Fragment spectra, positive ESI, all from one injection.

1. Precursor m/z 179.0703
95.049 350 C6H7O+ loss of C4H4O2
105.033 1000 C7H5O+ loss of C3H6O2
119.049 78 C8H7O+ loss of C2H4O2
123.043 60 C7H7O2+ loss of C3H4O
147.044 63 C9H7O2+ loss of CH4O
-> Composition C10H11O3+; not identified further. Eluted at 472 s.

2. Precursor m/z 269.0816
111.910 17
221.228 17
226.062 204 C14H10O3+•
233.891 21
254.057 234 C15H10O4+•
263.944 18
264.731 16
269.081 1000 C16H13O4+ (precursor)
-> Composition C16H13O4+; not identified further. Eluted at 477 s.

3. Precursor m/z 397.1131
81.033 89 C5H5O+
85.028 152 C4H5O2+
87.007 55 C3H3O3+
97.028 74 C5H5O2+
98.112 43
99.044 62 C5H7O2+
103.054 185 C8H7+
109.028 82 C6H5O2+
127.038 157 C6H7O3+
131.049 930 C9H7O+
149.059 1000 C9H9O2+
159.028 97 C6H7O5+
161.060 50 C10H9O2+
-> C18H21O10+; most likely C18H20O10 as [M+H]+. No structure assigned. Eluted at 486 s.
Candidates for C18H20O10 [M+H]+, with the chance of each: 0.17 O=C(O)CC(=O)OCC1OC(OC(=O)C=Cc2ccccc2)C(O)C(O)C1O (in silico); 0.83 something else

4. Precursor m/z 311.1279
105.069 110 C8H9+
129.070 41 C10H9+ loss of C9H10O4
133.028 308 C8H5O2+ loss of C11H14O2
133.064 160 C9H9O+ loss of C10H10O3
137.059 651 C8H9O2+ loss of C11H10O2
149.059 47 C9H9O2+ loss of C10H10O2
155.049 74 C11H7O+ loss of C8H12O3
159.080 118 C11H11O+ loss of C8H8O3
161.059 141 C10H9O2+ loss of C9H10O2
187.075 192 C12H11O2+ loss of C7H8O2
190.077 95
191.085 553 C15H11+ loss of C4H8O4
208.088 55
218.072 146 C16H10O+•
219.080 1000 C16H11O+ loss of C3H8O3
220.088 94
233.096 48 C17H13O+ loss of C2H6O3
235.075 59 C16H11O2+ loss of C3H8O2
236.083 247 C16H12O2+•
246.068 46
247.075 299 C17H11O2+ loss of C2H8O2
248.082 55
249.090 44 C17H13O2+ loss of C2H6O2
251.106 994 C17H15O2+ loss of C2H4O2
253.085 54 C16H13O3+ loss of C3H6O
264.078 170 C17H12O3+•
265.086 62
279.101 219 C18H15O3+ loss of CH4O
280.109 63
281.080 158 C17H13O4+ loss of C2H6
296.103 138 C18H16O4+•
311.127 64 C19H19O4+ (precursor)
-> Composition C19H19O4+; not identified further. Eluted at 503 s.

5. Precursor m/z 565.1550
295.060 276 C17H11O5+
307.060 235 C18H11O5+
321.076 42
325.070 446 C18H13O6+
337.070 336 C19H13O6+
349.070 402
351.086 61 C20H15O6+
355.081 104
361.070 121
363.086 62
365.102 44
367.081 62 C20H15O7+ loss of C6H14O7
373.070 42
375.086 57
379.081 1000
391.081 328
397.091 294 C21H17O8+ loss of C5H12O6
403.081 224
405.096 62 C23H17O7+ loss of C3H12O7
409.092 236
415.085 60 C17H19O12+ loss of C9H10O2
419.112 51 C24H19O7+ loss of C2H10O7
421.091 112 C23H17O8+ loss of C3H12O6
427.098 132
429.096 41
433.091 297 C24H17O8+ loss of C2H12O6
439.101 70 C23H19O9+ loss of C3H10O5
445.092 175
451.102 174 C24H19O9+ loss of C2H10O5
457.093 126
463.102 44
469.113 62
475.102 101 C26H19O9+ loss of H10O5
493.112 82
511.124 52
-> Isoschaftoside, C26H28O14, [M+H]+, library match (level 2). SMILES O=c1cc(-c2ccc(O)cc2)oc2c(C3OC(CO)C(O)C(O)C3O)c(O)c(C3OCC(O)C(O)C3O)c(O)c12. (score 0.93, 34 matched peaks). Eluted at 504 s.

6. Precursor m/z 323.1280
105.069 87 C8H9+
131.049 50 C9H7O+ loss of C11H12O3
133.064 165 C9H9O+ loss of C11H10O3
137.059 354 C8H9O2+ loss of C12H10O2
146.072 57
149.060 86 C9H9O2+ loss of C11H10O2
161.059 675 C10H9O2+ loss of C10H10O2
199.075 121 C13H11O2+ loss of C7H8O2
202.077 112 C16H10+•
203.085 362 C16H11+ loss of C4H8O4
214.222 52
219.080 62 C16H11O+ loss of C4H8O3
220.088 101 C16H12O+•
231.080 1000 C17H11O+ loss of C3H8O3
232.088 164 C17H12O+•
243.301 49
247.076 65
248.083 500 C17H12O2+•
258.066 46
259.075 789 C18H11O2+ loss of C2H8O2
260.083 481 C18H12O2+•
260.193 53
261.090 71 C18H13O2+ loss of C2H6O2
263.106 617 C18H15O2+ loss of C2H4O2
270.193 44
275.070 67
276.078 561 C18H12O3+•
277.086 101
285.090 46
290.093 45
291.101 968 C19H15O3+ loss of CH4O
292.110 73
293.080 109 C18H13O4+ loss of C2H6
308.104 142 C19H16O4+•
323.126 78 C20H19O4+ (precursor)
-> Composition C20H19O4+; not identified further. Eluted at 504 s.

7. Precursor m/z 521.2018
103.054 115 C8H7+
131.048 1000 C9H7O+
136.004 54
137.059 445 C8H9O2+
147.043 94 C9H7O2+
151.075 225 C9H11O2+
161.059 189 C10H9O2+
163.075 420 C10H11O2+
177.090 204 C11H13O2+
179.070 92 C10H11O3+
189.091 269 C12H13O2+
217.067 58
253.122 135 C17H17O2+
265.087 75
281.117 70 C18H17O3+
285.113 72
293.115 80 C19H17O3+
297.112 231
313.144 120
315.124 67
325.144 119
-> Composition C26H33O11+; not identified further. Eluted at 505 s.

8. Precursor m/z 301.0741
89.005 83 C3H5OS+
103.021 112 C4H7OS+ loss of C9H10O5
105.000 47 C3H5O2S+ loss of C10H12O4
119.049 65 C8H7O+ loss of C5H10O5S
125.059 57 C7H9O2+ loss of C6H8O4S
143.049 84 C10H7O+ loss of C3H10O5S
147.044 159 C9H7O2+ loss of C4H10O4S
151.039 614 C8H7O3+ loss of C5H10O3S
155.016 311 C7H7O2S+ loss of C6H10O4
169.031 616 C8H9O2S+ loss of C5H8O4
175.075 88 C11H11O2+ loss of C2H6O4S
179.070 225 C10H11O3+ loss of C3H6O3S
211.042 1000 C10H11O3S+ loss of C3H6O3
283.060 87
-> Composition C13H17O6S+; not identified further. Eluted at 512 s.

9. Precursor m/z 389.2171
81.069 83 C6H9+
83.049 45 C5H7O+
85.028 44 C4H5O2+
85.064 55 C5H9O+
93.069 134 C7H9+
95.085 188 C7H11+
97.064 46 C6H9O+
99.080 174 C6H11O+
105.069 63 C8H9+
107.049 61 C7H7O+
107.085 450 C8H11+
109.064 97 C7H9O+
109.101 155 C8H13+
111.080 52 C7H11O+
119.085 65 C9H11+
121.064 198 C8H9O+
121.101 391 C9H13+
123.080 229 C8H11O+
125.096 79 C8H13O+
131.085 144 C10H11+
133.101 281 C10H13+
135.080 200 C9H11O+
135.116 62 C10H15+
137.096 99 C9H13O+
139.111 60 C9H15O+
145.101 44 C11H13+
147.116 141 C11H15+
149.096 1000 C10H13O+
149.132 362 C11H17+
151.111 375 C10H15O+
153.090 145 C9H13O2+
163.111 69 C11H15O+
163.148 464 C12H19+
173.132 490 C13H17+
191.143 666 C13H19O+ loss of C6H14O7
209.153 399 C13H21O2+ loss of C6H12O6
-> C19H33O8+; most likely C19H32O8 as [M+H]+. No structure assigned. Eluted at 518 s.

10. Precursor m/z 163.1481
81.069 180 C6H9+ loss of C6H10
91.054 283 C7H7+ loss of C5H12
93.069 387 C7H9+ loss of C5H10
95.049 66
95.085 208 C7H11+ loss of C5H8
103.054 54
105.069 186 C8H9+ loss of C4H10
107.085 1000 C8H11+ loss of C4H8
109.064 98
116.966 56
119.085 58 C9H11+ loss of C3H8
121.101 249 C9H13+ loss of C3H6
135.116 76 C10H15+ loss of C2H4
163.148 50 C12H19+ (precursor)
-> Composition C12H19+; not identified further. Eluted at 518 s.

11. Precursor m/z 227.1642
81.069 230 C6H9+ loss of C7H14O3
83.049 124 C5H7O+ loss of C8H16O2
85.064 85 C5H9O+ loss of C8H14O2
91.054 137 C7H7+ loss of C6H16O3
93.069 526 C7H9+ loss of C6H14O3
95.049 143 C6H7O+ loss of C7H16O2
95.085 267 C7H11+ loss of C6H12O3
97.064 64 C6H9O+ loss of C7H14O2
99.080 158 C6H11O+ loss of C7H12O2
105.069 253 C8H9+ loss of C5H14O3
107.049 142 C7H7O+ loss of C6H16O2
107.085 1000 C8H11+ loss of C5H12O3
109.064 262 C7H9O+ loss of C6H14O2
109.101 352 C8H13+ loss of C5H10O3
111.080 102 C7H11O+ loss of C6H12O2
117.069 56 C9H9+ loss of C4H14O3
119.085 159 C9H11+ loss of C4H12O3
121.064 220 C8H9O+ loss of C5H14O2
121.101 713 C9H13+ loss of C4H10O3
123.080 344 C8H11O+ loss of C5H12O2
123.116 157 C9H15+ loss of C4H8O3
125.095 150 C8H13O+ loss of C5H10O2
131.085 322 C10H11+ loss of C3H12O3
133.101 413 C10H13+ loss of C3H10O3
135.080 234
135.116 115 C10H15+ loss of C3H8O3
137.095 186 C9H13O+ loss of C4H10O2
145.100 104 C11H13+ loss of C2H10O3
147.117 73 C11H15+ loss of C2H8O3
149.096 902 C10H13O+ loss of C3H10O2
149.132 212 C11H17+ loss of C2H6O3
151.111 485 C10H15O+ loss of C3H8O2
153.091 126 C9H13O2+ loss of C4H10O
158.108 82
173.132 211 C13H17+ loss of 3 H2O
191.143 64 C13H19O+ loss of 2 H2O
-> C13H23O3+; most likely C13H22O3 as [M+H]+. No structure assigned. Eluted at 518 s.

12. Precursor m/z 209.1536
81.070 155 C6H9+ loss of C7H12O2
83.049 122 C5H7O+ loss of C8H14O
83.085 50 C6H11+ loss of C7H10O2
91.054 124 C7H7+ loss of C6H14O2
93.070 284 C7H9+ loss of C6H12O2
95.049 88 C6H7O+ loss of C7H14O
95.085 147 C7H11+ loss of C6H10O2
97.064 74 C6H9O+ loss of C7H12O
99.080 114 C6H11O+ loss of C7H10O
105.070 203 C8H9+ loss of C5H12O2
107.049 52 C7H7O+ loss of C6H14O
107.085 464 C8H11+ loss of C5H10O2
109.064 140 C7H9O+ loss of C6H12O
109.101 167 C8H13+ loss of C5H8O2
111.080 98 C7H11O+ loss of C6H10O
119.085 101 C9H11+ loss of C4H10O2
121.064 93 C8H9O+ loss of C5H12O
121.101 393 C9H13+ loss of C4H8O2
123.080 186 C8H11O+ loss of C5H10O
123.117 92 C9H15+ loss of C4H6O2
125.059 60 C7H9O2+ loss of C6H12
125.096 109 C8H13O+ loss of C5H8O
131.085 155 C10H11+ loss of C3H10O2
133.101 227 C10H13+ loss of C3H8O2
135.080 134 C9H11O+ loss of C4H10O
135.117 52 C10H15+ loss of C3H6O2
137.096 91 C9H13O+ loss of C4H8O
139.075 109 C8H11O2+ loss of C5H10
145.101 66 C11H13+ loss of C2H8O2
149.096 1000 C10H13O+ loss of C3H8O
149.132 144 C11H17+ loss of C2H4O2
151.112 422 C10H15O+ loss of C3H6O
153.091 93 C9H13O2+ loss of C4H8
158.109 52
173.133 82 C13H17+ loss of 2 H2O
209.154 63 C13H21O2+ (precursor)
-> Composition C13H21O2+; not identified further. Eluted at 518 s.

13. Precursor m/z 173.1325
91.054 217 C7H7+ loss of C6H10
105.069 193 C8H9+ loss of C5H8
115.054 55 C9H7+ loss of C4H10
116.062 92
117.069 133 C9H9+ loss of C4H8
119.085 218 C9H11+ loss of C4H6
128.062 58
129.070 326 C10H9+ loss of C3H8
130.077 90
131.085 1000 C10H11+ loss of C3H6
143.085 591 C11H11+ loss of C2H6
144.093 193 C11H12+•
145.101 379 C11H13+ loss of C2H4
156.093 52
157.101 44 C12H13+ loss of CH4
158.109 453 C12H14+•
173.132 205 C13H17+ (precursor)
-> Composition C13H17+; not identified further. Eluted at 519 s.

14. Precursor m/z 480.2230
93.033 108 C6H5O+
106.041 65
121.065 206 C8H9O+
125.059 108 C7H9O2+
137.060 66 C8H9O2+
149.060 748 C9H9O2+
151.075 97 C9H11O2+
153.091 293 C9H13O2+
167.070 50 C9H11O3+
177.054 814 C10H9O3+
181.086 651 C10H13O3+
191.070 59 C11H11O3+
209.081 1000 C11H13O4+
210.088 41
-> C24H34NO9+; most likely C24H30O9 as [M+NH4]+. No structure assigned. Eluted at 519 s.

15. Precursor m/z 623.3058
81.033 129 C5H5O+
85.028 151 C4H5O2+
99.044 155 C5H7O2+
103.038 243 C4H7O3+
109.028 172 C6H5O2+
127.038 1000 C6H7O3+
145.049 105 C6H9O4+
187.059 142 C8H11O5+
203.142 102 C14H19O+
224.058 61
243.210 110 C18H27+
253.195 394 C19H25+
271.206 415
299.091 209 C17H15O5+
299.200 341 C20H27O2+
376.088 52
-> Composition C32H47O12+; not identified further. Eluted at 522 s.

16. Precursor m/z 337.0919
85.028 281 C4H5O2+
101.023 131 C4H5O3+
103.038 98 C4H7O3+
105.033 1000 C7H5O+
123.043 160 C7H7O2+
159.029 80 C6H7O5+ loss of C10H10O3
179.070 73 C10H11O3+ loss of C6H6O5
-> Tentative composition C16H17O8+. Eluted at 525 s.

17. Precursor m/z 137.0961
81.069 216 C6H9+ loss of C3H4O
91.054 423 C7H7+ loss of C2H6O
94.041 480 C6H6O+•
95.049 237 C6H7O+ loss of C3H6
95.055 47
103.053 71 C8H7+ loss of CH6O
107.049 527 C7H7O+ loss of C2H6
109.064 253 C7H9O+ loss of C2H4
109.101 183 C8H13+ loss of CO
119.085 63 C9H11+ loss of H2O
121.064 80 C8H9O+ loss of CH4
122.036 241
122.072 1000 C8H10O+•
137.096 194 C9H13O+ (precursor)
-> Composition C9H13O+; not identified further. May be an in-source fragment. Eluted at 526 s.

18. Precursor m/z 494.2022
121.064 60 C8H9O+
149.059 188 C9H9O2+
153.090 70 C9H13O2+
163.039 97 C9H7O3+
167.070 77 C9H11O3+
177.054 278 C10H9O3+
181.085 143 C10H13O3+
182.093 62
191.070 75 C11H11O3+
192.078 85
195.065 90 C10H11O4+
209.081 252 C11H13O4+
210.088 131 C11H14O4+•
223.060 1000 C11H11O5+
-> C24H32NO10+; most likely C24H28O10 as [M+NH4]+. No structure assigned. Eluted at 526 s.
Candidates for C24H28O10 [M+NH4]+, with the chance of each: 0.08 COc1cc(C(=O)C(COC(C)=O)Oc2c(OC)cc(C)cc2OC)cc(OC)c1OC(C)=O; 0.04 COc1cc(C(OC(C)=O)C(C)Oc2c(OC)cc(C=CC(=O)O)cc2OC)cc(OC)c1O (in silico); 0.88 something else

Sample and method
Source: Sorghum bicolor
Acquired on: Orbitrap Fusion
Study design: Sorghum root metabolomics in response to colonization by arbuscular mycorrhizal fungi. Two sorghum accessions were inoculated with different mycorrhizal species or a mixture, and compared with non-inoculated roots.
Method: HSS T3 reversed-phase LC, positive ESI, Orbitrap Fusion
Material: root
Strain: accession PI29
Project: Sorghum Root Metabolomics
Repository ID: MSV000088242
